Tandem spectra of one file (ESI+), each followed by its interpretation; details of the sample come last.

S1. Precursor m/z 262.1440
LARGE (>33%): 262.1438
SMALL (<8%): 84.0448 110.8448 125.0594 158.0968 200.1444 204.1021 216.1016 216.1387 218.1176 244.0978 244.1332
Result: Fragments: 244.1332 C15H18NO2+, 218.1176 C13H16NO2+, 216.1387 C14H18NO+, 216.1016 C13H14NO2+, 200.1444 C14H18N+, 84.0448 C4H6NO+. Ion formula C15H20NO3+; adduct and structure open. (p = 0.99). RT = 1.4 min

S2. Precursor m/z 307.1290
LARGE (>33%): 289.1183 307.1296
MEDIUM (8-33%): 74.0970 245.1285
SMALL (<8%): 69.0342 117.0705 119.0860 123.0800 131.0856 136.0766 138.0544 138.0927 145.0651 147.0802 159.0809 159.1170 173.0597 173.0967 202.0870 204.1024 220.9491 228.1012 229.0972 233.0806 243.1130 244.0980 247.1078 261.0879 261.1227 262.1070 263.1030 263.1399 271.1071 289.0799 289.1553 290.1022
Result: Ion formula C15H19N2O5+; adduct and structure open. (p = 1.00). RT = 1.3 min

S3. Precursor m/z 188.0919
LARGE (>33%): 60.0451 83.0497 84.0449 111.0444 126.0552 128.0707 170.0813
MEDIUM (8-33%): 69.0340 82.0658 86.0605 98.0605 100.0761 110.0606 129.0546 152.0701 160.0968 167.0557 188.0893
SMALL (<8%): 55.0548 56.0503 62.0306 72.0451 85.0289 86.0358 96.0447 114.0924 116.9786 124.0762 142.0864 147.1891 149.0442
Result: Peaks explained: 128.0707 C6H10NO2+, 84.0449 C4H6NO+. Ion formula C8H14NO4+; adduct and structure open. Likely class: Organooxygen compounds. (p = 1.00). RT = 1.4 min

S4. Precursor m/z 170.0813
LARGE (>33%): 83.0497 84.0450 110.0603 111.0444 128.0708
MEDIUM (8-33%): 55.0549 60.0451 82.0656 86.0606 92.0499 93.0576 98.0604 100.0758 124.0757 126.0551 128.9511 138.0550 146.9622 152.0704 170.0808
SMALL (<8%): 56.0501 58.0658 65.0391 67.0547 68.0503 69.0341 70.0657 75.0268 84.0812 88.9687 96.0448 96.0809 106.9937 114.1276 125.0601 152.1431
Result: Assigned ions: 128.0708 C6H10NO2+, 111.0444 C6H7O2+, 84.0450 C4H6NO+, 83.0497 C5H7O+. Ion formula C8H12NO3+; adduct and structure open. (p = 1.00). RT = 1.4 min

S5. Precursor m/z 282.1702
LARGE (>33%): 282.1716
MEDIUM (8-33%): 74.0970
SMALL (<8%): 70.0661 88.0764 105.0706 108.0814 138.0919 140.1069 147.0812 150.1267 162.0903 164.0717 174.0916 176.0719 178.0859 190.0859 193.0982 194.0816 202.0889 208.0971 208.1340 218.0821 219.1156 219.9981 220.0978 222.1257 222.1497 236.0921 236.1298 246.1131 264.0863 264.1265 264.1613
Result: Fragment formulas: 222.1497 C13H20NO2+, 208.0971 C11H14NO3+, 74.0970 C4H12N+. Ion formula C15H24NO4+; adduct and structure open. (p = 0.97). RT = 1.3 min

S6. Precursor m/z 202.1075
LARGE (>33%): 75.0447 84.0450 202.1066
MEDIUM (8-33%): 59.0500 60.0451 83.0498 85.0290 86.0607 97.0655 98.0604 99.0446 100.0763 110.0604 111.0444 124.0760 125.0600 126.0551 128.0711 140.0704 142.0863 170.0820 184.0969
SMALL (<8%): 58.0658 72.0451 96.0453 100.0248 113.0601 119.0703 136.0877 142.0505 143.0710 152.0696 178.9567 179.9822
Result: Ion formula C9H16NO4+; adduct and structure open. (p = 1.00). RT = 1.3 min

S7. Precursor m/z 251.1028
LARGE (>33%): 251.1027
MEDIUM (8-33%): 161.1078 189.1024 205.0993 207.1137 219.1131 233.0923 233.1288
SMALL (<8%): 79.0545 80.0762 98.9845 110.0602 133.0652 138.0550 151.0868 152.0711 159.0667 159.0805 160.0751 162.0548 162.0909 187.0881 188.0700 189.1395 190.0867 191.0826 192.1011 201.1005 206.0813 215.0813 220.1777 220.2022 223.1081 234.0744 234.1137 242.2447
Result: Assigned ions: 233.0923 C12H13N2O3+, 207.1137 C11H15N2O2+, 189.1024 C11H13N2O+, 161.1078 C10H13N2+. Ion formula C12H15N2O4+; adduct and structure open. (p = 1.00). RT = 1.3 min

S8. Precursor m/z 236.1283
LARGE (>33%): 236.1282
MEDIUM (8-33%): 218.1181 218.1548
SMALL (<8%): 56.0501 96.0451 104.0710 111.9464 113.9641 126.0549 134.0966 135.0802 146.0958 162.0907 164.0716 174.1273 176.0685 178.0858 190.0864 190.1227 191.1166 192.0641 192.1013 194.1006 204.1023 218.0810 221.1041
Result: Fragment formulas: 218.1181 C13H16NO2+, 190.1227 C12H16NO+, 190.0864 C11H12NO2+, 96.0451 C5H6NO+. Ion formula C13H18NO3+; adduct and structure open. (p = 0.97). RT = 1.3 min

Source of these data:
Source given for the study: environmental samples
Instrument: Q Exactive
Preparation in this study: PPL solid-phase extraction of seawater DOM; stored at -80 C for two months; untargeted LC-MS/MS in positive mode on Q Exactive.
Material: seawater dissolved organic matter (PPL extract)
Method: LC-MS/MS positive mode, Q Exactive
Setting: shipboard incubation experiment
Study: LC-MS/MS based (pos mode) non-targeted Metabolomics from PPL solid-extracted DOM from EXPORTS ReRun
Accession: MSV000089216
